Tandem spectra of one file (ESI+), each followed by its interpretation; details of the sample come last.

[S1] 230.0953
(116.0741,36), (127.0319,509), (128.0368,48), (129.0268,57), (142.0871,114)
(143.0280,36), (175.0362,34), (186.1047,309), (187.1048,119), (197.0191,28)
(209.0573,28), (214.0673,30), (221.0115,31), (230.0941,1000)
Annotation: The ion is C9H16N3O2S+. RT = 18 s.
Assigned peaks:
- 230.0941: C9H16N3O2S+ (precursor)
- 186.1047: C8H16N3S+
- 143.0280: C5H7N2OS+
- 142.0871: C7H12NO2+
- 127.0319: C5H7N2S+

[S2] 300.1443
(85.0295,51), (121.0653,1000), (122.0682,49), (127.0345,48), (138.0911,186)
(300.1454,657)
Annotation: Likely formula C14H21NO6 ([M+H]+, ion C14H22NO6+). RT = 19 s.
Chance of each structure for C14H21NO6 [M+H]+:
- NCCc1ccc(OC2OC(CO)C(O)C(O)C2O)cc1 (in silico): 0.15
- something else: 0.85
Assigned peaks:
- 300.1454: C14H22NO6+ (precursor)
- 138.0911: C8H12NO+
- 121.0653: C8H9O+
- 85.0295: C4H5O2+

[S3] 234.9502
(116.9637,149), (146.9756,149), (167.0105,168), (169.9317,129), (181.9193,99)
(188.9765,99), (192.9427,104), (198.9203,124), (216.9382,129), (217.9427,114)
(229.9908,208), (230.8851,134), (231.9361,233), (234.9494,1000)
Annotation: Unassigned. RT = 56 s

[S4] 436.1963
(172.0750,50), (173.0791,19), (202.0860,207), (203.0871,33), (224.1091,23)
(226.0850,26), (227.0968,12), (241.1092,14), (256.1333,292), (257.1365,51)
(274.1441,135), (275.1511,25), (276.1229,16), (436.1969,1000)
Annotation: Likely formula C22H29NO8 ([M+H]+, ion C22H30NO8+). Likely class: Quinolines and derivatives. RT = 104 s.
Assigned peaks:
- 436.1969: C22H30NO8+ (precursor)
- 276.1229: C15H18NO4+
- 274.1441: C16H20NO3+
- 256.1333: C16H18NO2+
- 226.0850: C14H12NO2+
- 202.0860: C12H12NO2+
- 172.0750: C11H10NO+

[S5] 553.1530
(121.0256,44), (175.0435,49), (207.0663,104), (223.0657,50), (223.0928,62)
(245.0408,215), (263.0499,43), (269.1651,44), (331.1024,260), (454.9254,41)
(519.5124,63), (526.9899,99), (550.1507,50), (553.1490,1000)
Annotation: The ion is C23H30NaO14+. RT = 109 s.
Assigned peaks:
- 553.1490: C23H30NaO14+ (precursor)
- 331.1024: C14H19O9+
- 245.0408: C11H10NaO5+
- 223.0928: C10H16NaO4+
- 207.0663: C11H11O4+
- 121.0256: C5H6NaO2+

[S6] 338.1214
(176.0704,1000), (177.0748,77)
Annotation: Likely formula C16H19NO7 ([M+H]+, ion C16H20NO7+). RT = 112 s.
Chance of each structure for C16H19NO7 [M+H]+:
- Cn1c(=O)cc(OC2OC(CO)C(O)C(O)C2O)c2ccccc21 (in silico): 0.14
- something else: 0.86
Assigned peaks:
- 176.0704: C10H10NO2+

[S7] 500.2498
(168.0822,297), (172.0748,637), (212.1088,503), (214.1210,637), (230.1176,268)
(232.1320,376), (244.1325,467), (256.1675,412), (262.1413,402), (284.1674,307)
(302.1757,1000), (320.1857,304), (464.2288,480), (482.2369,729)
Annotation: Likely formula C24H37NO10 ([M+H]+, ion C24H38NO10+). RT = 121 s.
Assigned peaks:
- 482.2369: C24H36NO9+
- 464.2288: C24H34NO8+
- 320.1857: C18H26NO4+
- 302.1757: C18H24NO3+
- 284.1674: C11H26NO7+
- 262.1413: C15H20NO3+
- 256.1675: C17H22NO+
- 244.1325: C15H18NO2+
- 232.1320: C14H18NO2+
- 230.1176: C14H16NO2+
- 214.1210: C14H16NO+
- 172.0748: C11H10NO+

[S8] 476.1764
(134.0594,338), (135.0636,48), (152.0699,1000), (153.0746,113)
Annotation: The ion is C20H30NO12+. Likely class: Benzene and substituted derivatives. RT = 125 s.
Assigned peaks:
- 152.0699: C8H10NO2+
- 134.0594: C8H8NO+

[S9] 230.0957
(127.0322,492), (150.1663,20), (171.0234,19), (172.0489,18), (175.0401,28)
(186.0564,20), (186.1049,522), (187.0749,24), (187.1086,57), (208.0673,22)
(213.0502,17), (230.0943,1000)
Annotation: The ion is C9H16N3O2S+. Likely class: Carboxylic acids and derivatives. RT = 136 s.
Assigned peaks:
- 230.0943: C9H16N3O2S+ (precursor)
- 186.1049: C8H16N3S+
- 127.0322: C5H7N2S+

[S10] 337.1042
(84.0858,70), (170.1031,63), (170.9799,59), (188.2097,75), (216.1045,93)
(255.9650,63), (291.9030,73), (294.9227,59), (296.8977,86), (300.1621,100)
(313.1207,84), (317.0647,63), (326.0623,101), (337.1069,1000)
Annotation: No confident match or formula. RT = 140 s

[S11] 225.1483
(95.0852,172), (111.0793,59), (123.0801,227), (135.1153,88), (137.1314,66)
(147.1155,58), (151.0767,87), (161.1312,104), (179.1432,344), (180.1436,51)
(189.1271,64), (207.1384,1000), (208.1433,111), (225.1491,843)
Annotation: The ion is C13H21O3+. RT = 142 s.
Assigned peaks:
- 225.1491: C13H21O3+ (precursor)
- 207.1384: C13H19O2+
- 189.1271: C13H17O+
- 179.1432: C12H19O+
- 161.1312: C12H17+
- 147.1155: C11H15+
- 137.1314: C10H17+
- 135.1153: C10H15+
- 123.0801: C8H11O+
- 111.0793: C7H11O+
- 95.0852: C7H11+

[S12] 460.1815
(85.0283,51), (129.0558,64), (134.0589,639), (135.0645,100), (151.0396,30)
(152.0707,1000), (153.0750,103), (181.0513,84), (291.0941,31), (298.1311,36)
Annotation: Likely formula C20H29NO11 ([M+H]+, ion C20H30NO11+). RT = 145 s.
Assigned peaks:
- 152.0707: C8H10NO2+
- 134.0589: C8H8NO+
- 129.0558: C6H9O3+
- 85.0283: C4H5O2+

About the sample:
Source: Citrus sinensis
Mass spectrometer: maXis 4G
Study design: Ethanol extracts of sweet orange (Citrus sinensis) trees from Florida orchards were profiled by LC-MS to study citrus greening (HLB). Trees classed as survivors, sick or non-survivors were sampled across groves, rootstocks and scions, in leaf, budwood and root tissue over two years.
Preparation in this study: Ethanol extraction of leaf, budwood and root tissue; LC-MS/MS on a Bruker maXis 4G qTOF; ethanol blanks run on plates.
Strain: Hamlin scion
Genotype: rootstock Swingle
Extract: ethanol
Health: Survivor
Disease rating: 1
Setting: orchard grove
Material: Roots
Project: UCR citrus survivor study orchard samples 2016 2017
